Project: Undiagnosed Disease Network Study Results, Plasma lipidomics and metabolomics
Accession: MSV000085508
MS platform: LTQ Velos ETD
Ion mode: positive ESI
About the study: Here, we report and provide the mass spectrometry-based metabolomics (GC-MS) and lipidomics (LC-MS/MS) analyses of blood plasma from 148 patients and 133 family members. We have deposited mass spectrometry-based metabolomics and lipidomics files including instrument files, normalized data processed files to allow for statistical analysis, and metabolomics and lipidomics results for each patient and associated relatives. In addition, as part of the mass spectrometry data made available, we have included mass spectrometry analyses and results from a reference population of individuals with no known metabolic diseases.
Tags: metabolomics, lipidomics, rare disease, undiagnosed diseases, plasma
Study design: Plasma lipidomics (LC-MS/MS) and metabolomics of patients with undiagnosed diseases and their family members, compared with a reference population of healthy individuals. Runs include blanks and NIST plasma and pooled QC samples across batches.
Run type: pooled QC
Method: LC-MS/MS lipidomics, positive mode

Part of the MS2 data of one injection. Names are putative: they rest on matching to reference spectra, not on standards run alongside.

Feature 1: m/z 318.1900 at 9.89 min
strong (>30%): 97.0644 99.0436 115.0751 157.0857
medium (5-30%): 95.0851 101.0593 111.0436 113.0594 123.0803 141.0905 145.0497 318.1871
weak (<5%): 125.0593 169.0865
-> The ion is C15H28NO6+. Estimated probability 0.99.
Annotated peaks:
- 318.1871 C15H28NO6+ (precursor)
- 169.0865 C9H13O3+
- 157.0857 C8H13O3+
- 145.0497 C6H9O4+
- 141.0905 C8H13O2+
- 125.0593 C7H9O2+
- 123.0803 C8H11O+
- 115.0751 C6H11O2+
- 113.0594 C6H9O2+
- 111.0436 C6H7O2+
- 101.0593 C5H9O2+
- 99.0436 C5H7O2+
- 97.0644 C6H9O+
- 95.0851 C7H11+

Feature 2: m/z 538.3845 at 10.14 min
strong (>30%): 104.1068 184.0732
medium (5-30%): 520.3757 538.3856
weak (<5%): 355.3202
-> Lipid: LPC 19:0 (C27H56NO7P, [M+H]+). The spectrum gives chain length, not branching or attachment site.
Annotated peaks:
- 538.3856 C27H57NO7P+ (precursor)
- 520.3757 C27H55NO6P+ (loss of H2O)
- 184.0732 C5H15NO4P+
- 104.1068 C5H14NO+

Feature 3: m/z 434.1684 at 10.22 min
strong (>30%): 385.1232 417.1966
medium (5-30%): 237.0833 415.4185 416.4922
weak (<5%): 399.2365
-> Unassigned.

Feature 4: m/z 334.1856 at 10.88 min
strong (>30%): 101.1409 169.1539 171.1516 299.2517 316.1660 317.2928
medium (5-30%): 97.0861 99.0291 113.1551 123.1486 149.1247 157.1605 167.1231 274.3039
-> Unknown.

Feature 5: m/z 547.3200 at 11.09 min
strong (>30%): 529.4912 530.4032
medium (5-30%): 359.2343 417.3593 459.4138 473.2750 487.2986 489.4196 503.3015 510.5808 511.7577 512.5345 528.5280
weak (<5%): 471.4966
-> No annotation.

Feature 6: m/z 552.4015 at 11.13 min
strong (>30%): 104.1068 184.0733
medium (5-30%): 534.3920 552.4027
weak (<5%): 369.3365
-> Fragments are those of a lysophosphatidylcholine. Mass fits LPC 20:0, C28H58NO7P, as [M+H]+. The spectrum gives chain length, not branching or attachment site.
Annotated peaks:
- 552.4027 C28H59NO7P+ (precursor)
- 534.3920 C28H57NO6P+ (loss of H2O)
- 184.0733 C5H15NO4P+
- 104.1068 C5H14NO+

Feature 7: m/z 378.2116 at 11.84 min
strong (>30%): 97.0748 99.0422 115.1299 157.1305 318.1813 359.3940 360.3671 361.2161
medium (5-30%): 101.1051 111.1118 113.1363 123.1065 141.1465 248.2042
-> No annotation.

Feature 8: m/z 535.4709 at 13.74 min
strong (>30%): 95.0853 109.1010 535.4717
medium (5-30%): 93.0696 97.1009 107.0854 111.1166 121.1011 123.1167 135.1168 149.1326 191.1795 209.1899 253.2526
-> The ion is C34H63O4+. Class: Glycerolipids. Estimated probability 0.95.
Annotated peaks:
- 535.4717 C34H63O4+ (precursor)
- 253.2526 C17H33O+
- 209.1899 C14H25O+
- 191.1795 C14H23+
- 149.1326 C11H17+
- 135.1168 C10H15+
- 123.1167 C9H15+
- 121.1011 C9H13+
- 111.1166 C8H15+
- 109.1010 C8H13+
- 107.0854 C8H11+
- 97.1009 C7H13+
- 95.0853 C7H11+
- 93.0696 C7H9+

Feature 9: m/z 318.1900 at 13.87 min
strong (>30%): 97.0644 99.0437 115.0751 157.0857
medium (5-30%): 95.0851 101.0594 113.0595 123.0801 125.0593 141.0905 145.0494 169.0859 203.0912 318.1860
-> The ion is C15H28NO6+. Estimated probability 0.98.
Annotated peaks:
- 203.0912 C9H15O5+
- 169.0859 C9H13O3+
- 157.0857 C8H13O3+
- 145.0494 C6H9O4+
- 141.0905 C8H13O2+
- 125.0593 C7H9O2+
- 123.0801 C8H11O+
- 115.0751 C6H11O2+
- 113.0595 C6H9O2+
- 101.0594 C5H9O2+
- 99.0437 C5H7O2+
- 97.0644 C6H9O+
- 95.0851 C7H11+

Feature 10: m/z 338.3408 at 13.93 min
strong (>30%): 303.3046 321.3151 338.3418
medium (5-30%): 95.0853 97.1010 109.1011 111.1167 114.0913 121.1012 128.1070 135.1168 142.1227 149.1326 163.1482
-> Lipid FA 22:1 amide (C22H43NO, [M+H]+), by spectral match. Belongs to fatty acid amide.
Annotated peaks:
- 338.3418 C22H44NO+ (precursor)
- 321.3151 C22H41O+ (loss of NH3)
- 303.3046 C22H39+ (loss of H2O + NH3)
- 163.1482 C12H19+
- 149.1326 C11H17+
- 142.1227 C8H16NO+
- 135.1168 C10H15+
- 128.1070 C7H14NO+
- 121.1012 C9H13+
- 114.0913 C6H12NO+
- 111.1167 C8H15+
- 109.1011 C8H13+
- 97.1010 C7H13+

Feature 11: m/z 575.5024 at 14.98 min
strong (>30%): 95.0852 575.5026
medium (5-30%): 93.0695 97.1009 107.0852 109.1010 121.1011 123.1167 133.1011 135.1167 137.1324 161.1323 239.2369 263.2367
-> The ion is C37H67O4+. Class: Glycerolipids. Estimated probability 0.99.
Annotated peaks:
- 575.5026 C37H67O4+ (precursor)
- 263.2367 C18H31O+
- 239.2369 C16H31O+
- 161.1323 C12H17+
- 137.1324 C10H17+
- 135.1167 C10H15+
- 133.1011 C10H13+
- 123.1167 C9H15+
- 121.1011 C9H13+
- 109.1010 C8H13+
- 107.0852 C8H11+
- 97.1009 C7H13+
- 95.0852 C7H11+
- 93.0695 C7H9+

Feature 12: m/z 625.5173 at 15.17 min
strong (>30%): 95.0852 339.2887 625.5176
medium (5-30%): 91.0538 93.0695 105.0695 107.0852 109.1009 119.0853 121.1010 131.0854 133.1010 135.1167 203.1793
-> C41H69O4+; most likely C41H70O5 as [M+H-H2O]+. No structure assigned. Class: Glycerolipids. Estimated probability 0.98.
Annotated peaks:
- 625.5176 C41H69O4+ (precursor)
- 339.2887 C21H39O3+
- 203.1793 C15H23+
- 135.1167 C10H15+
- 133.1010 C10H13+
- 131.0854 C10H11+
- 121.1010 C9H13+
- 119.0853 C9H11+
- 109.1009 C8H13+
- 107.0852 C8H11+
- 105.0695 C8H9+
- 95.0852 C7H11+
- 93.0695 C7H9+
- 91.0538 C7H7+

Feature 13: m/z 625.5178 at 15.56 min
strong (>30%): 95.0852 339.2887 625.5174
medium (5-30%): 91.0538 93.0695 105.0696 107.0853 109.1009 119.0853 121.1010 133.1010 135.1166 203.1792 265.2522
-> C41H69O4+; most likely C41H70O5 as [M+H-H2O]+. No structure assigned. Class: Glycerolipids. Estimated probability 0.98.
Annotated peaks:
- 625.5174 C41H69O4+ (precursor)
- 339.2887 C21H39O3+
- 265.2522 C18H33O+
- 203.1792 C15H23+
- 135.1166 C10H15+
- 133.1010 C10H13+
- 121.1010 C9H13+
- 119.0853 C9H11+
- 109.1009 C8H13+
- 107.0853 C8H11+
- 105.0696 C8H9+
- 95.0852 C7H11+
- 93.0695 C7H9+
- 91.0538 C7H7+

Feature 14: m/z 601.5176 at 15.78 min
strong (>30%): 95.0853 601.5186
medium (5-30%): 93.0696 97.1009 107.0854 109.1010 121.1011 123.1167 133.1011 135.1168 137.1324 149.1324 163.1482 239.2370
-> C39H69O4+; most likely C39H70O5 as [M+H-H2O]+. No structure assigned. Class: Glycerolipids. Estimated probability 0.96.
Annotated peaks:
- 601.5186 C39H69O4+ (precursor)
- 239.2370 C16H31O+
- 163.1482 C12H19+
- 149.1324 C11H17+
- 137.1324 C10H17+
- 135.1168 C10H15+
- 133.1011 C10H13+
- 123.1167 C9H15+
- 121.1011 C9H13+
- 109.1010 C8H13+
- 107.0854 C8H11+
- 97.1009 C7H13+
- 95.0853 C7H11+
- 93.0696 C7H9+

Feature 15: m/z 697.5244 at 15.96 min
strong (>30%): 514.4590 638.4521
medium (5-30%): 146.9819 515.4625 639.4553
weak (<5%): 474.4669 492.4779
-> Lipid SM 32:1;O2 (C37H75N2O6P, [M+Na]+); chains and positions are not fixed. Estimated probability 0.96.
Annotated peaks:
- 638.4521 C34H66NNaO6P+ (loss of C3H9N)
- 146.9819 C2H5NaO4P+

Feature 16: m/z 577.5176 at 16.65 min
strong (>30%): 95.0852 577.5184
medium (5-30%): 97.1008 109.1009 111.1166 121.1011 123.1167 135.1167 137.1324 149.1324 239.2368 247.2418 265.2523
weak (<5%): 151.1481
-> The ion is C37H69O4+. Class: Glycerolipids. Estimated probability 1.00.
Annotated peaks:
- 577.5184 C37H69O4+ (precursor)
- 265.2523 C18H33O+
- 247.2418 C18H31+
- 239.2368 C16H31O+
- 151.1481 C11H19+
- 149.1324 C11H17+
- 137.1324 C10H17+
- 135.1167 C10H15+
- 123.1167 C9H15+
- 121.1011 C9H13+
- 111.1166 C8H15+
- 109.1009 C8H13+
- 97.1008 C7H13+
- 95.0852 C7H11+

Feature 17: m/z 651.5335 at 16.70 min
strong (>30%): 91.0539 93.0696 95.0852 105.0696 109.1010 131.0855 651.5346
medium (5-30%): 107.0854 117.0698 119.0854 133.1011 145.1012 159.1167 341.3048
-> C43H71O4+; most likely C43H72O5 as [M+H-H2O]+. No structure assigned. Class: Glycerolipids. Estimated probability 0.95.
Annotated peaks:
- 651.5346 C43H71O4+ (precursor)
- 341.3048 C21H41O3+
- 159.1167 C12H15+
- 145.1012 C11H13+
- 133.1011 C10H13+
- 131.0855 C10H11+
- 119.0854 C9H11+
- 117.0698 C9H9+
- 109.1010 C8H13+
- 107.0854 C8H11+
- 105.0696 C8H9+
- 95.0852 C7H11+
- 93.0696 C7H9+
- 91.0539 C7H7+

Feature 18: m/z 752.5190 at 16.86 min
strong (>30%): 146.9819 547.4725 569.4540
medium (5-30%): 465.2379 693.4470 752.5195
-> C40H76NNaO8P+; most likely C40H76NO8P as [M+Na]+. No structure assigned. Class: Glycerophospholipids. Estimated probability 0.99.
Annotated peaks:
- 752.5195 C40H76NNaO8P+ (precursor)
- 693.4470 C37H67NaO8P+ (loss of C3H9N)
- 547.4725 C35H63O4+
- 465.2379 C23H39NaO6P+
- 146.9819 C2H5NaO4P+

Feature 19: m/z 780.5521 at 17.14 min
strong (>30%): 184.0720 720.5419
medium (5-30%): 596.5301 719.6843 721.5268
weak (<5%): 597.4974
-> Lipid: PC 36:5 (C44H78NO8P, [M+H]+). Sum composition; the individual chains are not resolved.
Annotated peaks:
- 184.0720 C5H15NO4P+

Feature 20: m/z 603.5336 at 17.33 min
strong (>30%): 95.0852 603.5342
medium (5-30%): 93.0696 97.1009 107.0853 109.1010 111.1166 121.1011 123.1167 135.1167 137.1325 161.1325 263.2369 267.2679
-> C39H71O4+; most likely C39H72O5 as [M+H-H2O]+. No structure assigned. Class: Glycerolipids. Estimated probability 0.92.
Annotated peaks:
- 603.5342 C39H71O4+ (precursor)
- 267.2679 C18H35O+
- 263.2369 C18H31O+
- 161.1325 C12H17+
- 137.1325 C10H17+
- 135.1167 C10H15+
- 123.1167 C9H15+
- 121.1011 C9H13+
- 111.1166 C8H15+
- 109.1010 C8H13+
- 107.0853 C8H11+
- 97.1009 C7H13+
- 95.0852 C7H11+
- 93.0696 C7H9+

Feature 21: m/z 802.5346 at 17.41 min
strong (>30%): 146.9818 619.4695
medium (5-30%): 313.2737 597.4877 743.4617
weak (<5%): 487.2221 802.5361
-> C44H78NNaO8P+; most likely C44H78NO8P as [M+Na]+. No structure assigned. Class: Glycerophospholipids. Estimated probability 0.99.
Annotated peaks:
- 802.5361 C44H78NNaO8P+ (precursor)
- 743.4617 C41H69NaO8P+ (loss of C3H9N)
- 487.2221 C25H37NaO6P+
- 313.2737 C19H37O3+
- 146.9818 C2H5NaO4P+

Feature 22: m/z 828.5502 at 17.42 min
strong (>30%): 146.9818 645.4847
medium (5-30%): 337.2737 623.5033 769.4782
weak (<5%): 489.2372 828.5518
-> C46H80NNaO8P+; most likely C46H80NO8P as [M+Na]+. No structure assigned. Class: Glycerophospholipids. Estimated probability 0.99.
Annotated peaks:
- 828.5518 C46H80NNaO8P+ (precursor)
- 769.4782 C43H71NaO8P+ (loss of C3H9N)
- 337.2737 C21H37O3+
- 146.9818 C2H5NaO4P+

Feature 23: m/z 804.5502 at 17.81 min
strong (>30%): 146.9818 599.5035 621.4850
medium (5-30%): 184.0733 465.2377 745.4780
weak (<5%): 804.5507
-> C44H80NNaO8P+; most likely C44H80NO8P as [M+Na]+. No structure assigned. Class: Glycerophospholipids. Estimated probability 0.94.
Annotated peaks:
- 804.5507 C44H80NNaO8P+ (precursor)
- 745.4780 C41H71NaO8P+ (loss of C3H9N)
- 599.5035 C39H67O4+
- 146.9818 C2H5NaO4P+

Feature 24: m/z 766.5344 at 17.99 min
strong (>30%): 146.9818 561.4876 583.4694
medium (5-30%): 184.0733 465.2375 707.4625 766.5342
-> C41H78NNaO8P+; most likely C41H78NO8P as [M+Na]+. No structure assigned. Class: Glycerophospholipids. Estimated probability 0.99.
Annotated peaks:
- 766.5342 C41H78NNaO8P+ (precursor)
- 707.4625 C38H69NaO8P+ (loss of C3H9N)
- 561.4876 C36H65O4+
- 465.2375 C23H39NaO6P+
- 146.9818 C2H5NaO4P+

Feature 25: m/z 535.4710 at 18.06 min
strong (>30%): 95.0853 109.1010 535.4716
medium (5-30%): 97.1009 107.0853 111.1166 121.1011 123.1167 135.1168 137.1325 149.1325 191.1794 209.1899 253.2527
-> The ion is C34H63O4+. Class: Glycerolipids. Estimated probability 0.95.
Annotated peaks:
- 535.4716 C34H63O4+ (precursor)
- 253.2527 C17H33O+
- 209.1899 C14H25O+
- 191.1794 C14H23+
- 149.1325 C11H17+
- 137.1325 C10H17+
- 135.1168 C10H15+
- 123.1167 C9H15+
- 121.1011 C9H13+
- 111.1166 C8H15+
- 109.1010 C8H13+
- 107.0853 C8H11+
- 97.1009 C7H13+
- 95.0853 C7H11+

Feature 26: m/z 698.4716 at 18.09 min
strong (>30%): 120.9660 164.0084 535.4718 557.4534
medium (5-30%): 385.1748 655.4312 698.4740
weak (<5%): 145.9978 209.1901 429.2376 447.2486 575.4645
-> C36H70NNaO8P+; most likely C36H70NO8P as [M+Na]+. No structure assigned. Class: Glycerophospholipids. Estimated probability 0.99.
Annotated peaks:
- 698.4740 C36H70NNaO8P+ (precursor)
- 655.4312 C34H65NaO8P+ (loss of C2H5N)
- 557.4534 C34H62NaO4+
- 535.4718 C34H63O4+
- 385.1748 C17H31NaO6P+
- 164.0084 C2H8NNaO4P+
- 145.9978 C2H6NNaO3P+

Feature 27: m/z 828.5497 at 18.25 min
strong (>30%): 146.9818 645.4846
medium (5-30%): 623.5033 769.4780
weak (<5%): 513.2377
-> C46H80NNaO8P+; most likely C46H80NO8P as [M+Na]+. No structure assigned. Class: Glycerophospholipids. Estimated probability 0.98.
Annotated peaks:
- 769.4780 C43H71NaO8P+ (loss of C3H9N)
- 513.2377 C27H39NaO6P+
- 146.9818 C2H5NaO4P+

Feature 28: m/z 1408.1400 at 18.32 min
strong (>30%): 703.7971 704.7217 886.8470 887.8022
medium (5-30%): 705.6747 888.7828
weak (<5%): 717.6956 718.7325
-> Unknown.

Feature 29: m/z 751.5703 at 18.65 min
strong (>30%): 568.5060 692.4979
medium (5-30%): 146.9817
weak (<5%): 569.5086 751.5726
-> Lipid SM 36:2;O2 (C41H81N2O6P, [M+Na]+); chains and positions are not fixed. Estimated probability 0.99.
Annotated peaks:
- 751.5726 C41H81N2NaO6P+ (precursor)
- 692.4979 C38H72NNaO6P+ (loss of C3H9N)
- 146.9817 C2H5NaO4P+

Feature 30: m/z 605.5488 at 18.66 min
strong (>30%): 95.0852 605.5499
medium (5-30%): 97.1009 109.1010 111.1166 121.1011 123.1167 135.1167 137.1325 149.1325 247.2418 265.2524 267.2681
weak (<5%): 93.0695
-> C39H73O4+; most likely C39H74O5 as [M+H-H2O]+. No structure assigned. Class: Glycerolipids. Estimated probability 0.95.
Annotated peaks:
- 605.5499 C39H73O4+ (precursor)
- 267.2681 C18H35O+
- 265.2524 C18H33O+
- 247.2418 C18H31+
- 149.1325 C11H17+
- 137.1325 C10H17+
- 135.1167 C10H15+
- 123.1167 C9H15+
- 121.1011 C9H13+
- 111.1166 C8H15+
- 109.1010 C8H13+
- 97.1009 C7H13+
- 95.0852 C7H11+
- 93.0695 C7H9+

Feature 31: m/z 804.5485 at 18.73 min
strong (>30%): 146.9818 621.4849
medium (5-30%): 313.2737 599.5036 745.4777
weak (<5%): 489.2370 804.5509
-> C44H80NNaO8P+; most likely C44H80NO8P as [M+Na]+. No structure assigned. Class: Glycerophospholipids. Estimated probability 0.95.
Annotated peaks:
- 804.5509 C44H80NNaO8P+ (precursor)
- 745.4777 C41H71NaO8P+ (loss of C3H9N)
- 599.5036 C39H67O4+
- 489.2370 C25H39NaO6P+
- 313.2737 C19H37O3+
- 146.9818 C2H5NaO4P+

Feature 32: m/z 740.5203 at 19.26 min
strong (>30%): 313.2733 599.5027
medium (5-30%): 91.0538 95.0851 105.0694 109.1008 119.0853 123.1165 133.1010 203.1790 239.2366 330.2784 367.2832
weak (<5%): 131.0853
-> phosphatidylethanolamine; PE 36:4; C41H74NO8P; [M+H]+. Only the total of carbons and double bonds is known.
Annotated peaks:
- 599.5027 C39H67O4+
- 367.2832 C22H39O4+
- 330.2784 C22H36NO+
- 313.2733 C19H37O3+
- 239.2366 C16H31O+
- 203.1790 C15H23+
- 133.1010 C10H13+
- 131.0853 C10H11+
- 123.1165 C9H15+
- 119.0853 C9H11+
- 109.1008 C8H13+
- 105.0694 C8H9+
- 95.0851 C7H11+
- 91.0538 C7H7+

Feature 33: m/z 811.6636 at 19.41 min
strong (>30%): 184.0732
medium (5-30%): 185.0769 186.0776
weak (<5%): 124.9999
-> Lipid: SM 42:3;O2 (C47H91N2O6P, [M+H]+). Sum composition; the individual chains are not resolved.
Annotated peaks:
- 184.0732 C5H15NO4P+
